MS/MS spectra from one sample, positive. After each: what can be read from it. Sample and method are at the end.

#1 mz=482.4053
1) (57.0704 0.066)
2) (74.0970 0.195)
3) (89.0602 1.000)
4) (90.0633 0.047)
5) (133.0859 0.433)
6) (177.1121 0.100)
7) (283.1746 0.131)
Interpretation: Likely formula C25H52O7 ([M+NH4]+, ion C25H56NO7+). Class: Organooxygen compounds. Confidence 0.92. RT 10.8 min.
Structure candidates for C25H52O7 [M+NH4]+, most likely first: CCCCCCCCCCCCCOCCOCCOCCOCCOCCOCCO 0.21; CCCCCCCCCCCC(C)OCCOCCOCCOCCOCCOCCO (in silico) 0.12; CC(C)CCCCCCCCCCOCCOCCOCCOCCOCCOCCO 0.03; not listed 0.64

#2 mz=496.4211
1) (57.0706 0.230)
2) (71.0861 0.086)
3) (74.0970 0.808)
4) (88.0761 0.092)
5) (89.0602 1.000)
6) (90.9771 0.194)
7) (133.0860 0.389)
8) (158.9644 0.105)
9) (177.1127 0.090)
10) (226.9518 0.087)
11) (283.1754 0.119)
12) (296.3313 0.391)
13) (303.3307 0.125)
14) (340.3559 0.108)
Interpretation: Ion formula C26H58NO7+; adduct and structure open. Confidence 0.96. RT 10.8 min.

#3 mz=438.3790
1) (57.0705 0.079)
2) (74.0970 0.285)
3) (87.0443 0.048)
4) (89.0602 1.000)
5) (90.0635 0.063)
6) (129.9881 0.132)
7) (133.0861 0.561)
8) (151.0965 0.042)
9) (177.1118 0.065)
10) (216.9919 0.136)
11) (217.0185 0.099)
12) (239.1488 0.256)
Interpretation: Ion formula C23H52NO6+; adduct and structure open. Class: Organooxygen compounds. Confidence 0.97. RT 10.8 min.

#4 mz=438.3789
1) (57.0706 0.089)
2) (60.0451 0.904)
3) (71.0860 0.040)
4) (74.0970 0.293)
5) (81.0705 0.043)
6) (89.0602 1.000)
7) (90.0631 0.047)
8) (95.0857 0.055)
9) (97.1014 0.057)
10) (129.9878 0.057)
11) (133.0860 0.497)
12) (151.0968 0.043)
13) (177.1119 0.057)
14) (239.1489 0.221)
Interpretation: Ion formula C23H52NO6+; adduct and structure open. Class: Organooxygen compounds. Confidence 0.97. RT 10.7 min.

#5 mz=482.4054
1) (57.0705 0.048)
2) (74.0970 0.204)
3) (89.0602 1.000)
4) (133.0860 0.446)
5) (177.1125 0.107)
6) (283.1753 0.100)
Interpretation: Ion formula C25H56NO7+; adduct and structure open. Class: Organooxygen compounds. Confidence 0.95. RT 10.7 min.

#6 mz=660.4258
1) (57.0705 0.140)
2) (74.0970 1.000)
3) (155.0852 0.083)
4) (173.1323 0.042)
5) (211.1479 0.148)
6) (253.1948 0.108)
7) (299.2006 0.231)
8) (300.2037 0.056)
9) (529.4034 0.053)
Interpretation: No confident match or formula. RT 10.6 min.

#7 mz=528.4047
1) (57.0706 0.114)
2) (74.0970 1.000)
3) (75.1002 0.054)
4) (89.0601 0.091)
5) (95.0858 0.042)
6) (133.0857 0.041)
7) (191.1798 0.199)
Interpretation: Ion formula C33H54NO4+; adduct and structure open. Confidence 0.99. RT 10.8 min.

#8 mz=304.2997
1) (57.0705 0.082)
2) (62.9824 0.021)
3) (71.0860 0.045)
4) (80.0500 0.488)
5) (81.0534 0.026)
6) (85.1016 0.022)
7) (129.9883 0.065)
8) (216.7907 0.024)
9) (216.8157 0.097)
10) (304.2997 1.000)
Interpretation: [M]+ of C21H38N: Cetylpyridinium, CCCCCCCCCCCCCCCC[n+]1ccccc1, or an isomer much like it. Class: Pyridines and derivatives. Confidence 0.91. RT 10.8 min.
Structure candidates for C21H38N [M]+, most likely first: Cetylpyridinium, CCCCCCCCCCCCCCCC[n+]1ccccc1 0.91; not listed 0.09

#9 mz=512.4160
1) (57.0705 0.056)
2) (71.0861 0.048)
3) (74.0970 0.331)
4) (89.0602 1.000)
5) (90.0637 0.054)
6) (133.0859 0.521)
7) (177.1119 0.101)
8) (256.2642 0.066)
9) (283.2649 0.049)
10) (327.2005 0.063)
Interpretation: Ion formula C26H58NO8+; adduct and structure open. Class: Organooxygen compounds. Confidence 0.95. RT 10.9 min.

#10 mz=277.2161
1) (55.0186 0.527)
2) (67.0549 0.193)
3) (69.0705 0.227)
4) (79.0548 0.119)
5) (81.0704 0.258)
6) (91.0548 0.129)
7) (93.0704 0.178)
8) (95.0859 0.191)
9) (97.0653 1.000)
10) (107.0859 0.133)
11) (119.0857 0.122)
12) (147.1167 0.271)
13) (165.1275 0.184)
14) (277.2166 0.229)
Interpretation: Ion formula C18H29O2+; adduct and structure open. Confidence 1.00. RT 10.7 min.

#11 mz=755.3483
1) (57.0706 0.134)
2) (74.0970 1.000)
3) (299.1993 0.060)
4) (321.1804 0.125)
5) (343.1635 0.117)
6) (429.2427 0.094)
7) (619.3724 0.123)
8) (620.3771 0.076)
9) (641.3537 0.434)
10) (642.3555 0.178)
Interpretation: Unknown. RT 10.8 min.

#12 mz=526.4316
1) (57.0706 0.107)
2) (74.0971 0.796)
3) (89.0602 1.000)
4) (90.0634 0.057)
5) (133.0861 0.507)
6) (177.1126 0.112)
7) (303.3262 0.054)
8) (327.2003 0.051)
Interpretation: Ion formula C27H60NO8+; adduct and structure open. Class: Organooxygen compounds. Confidence 0.91. RT 10.9 min.

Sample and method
Source given for the study: environmental samples
Mass spectrometer: Q Exactive HF
Study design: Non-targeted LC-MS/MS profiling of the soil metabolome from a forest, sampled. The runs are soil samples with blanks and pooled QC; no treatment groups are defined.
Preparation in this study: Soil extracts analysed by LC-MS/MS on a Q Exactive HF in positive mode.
Setting: forest
Method: positive mode LC-MS/MS, Q Exactive HF
Material: forest soil
Study: Tuebingen Forest Soil Meta-Metabolome
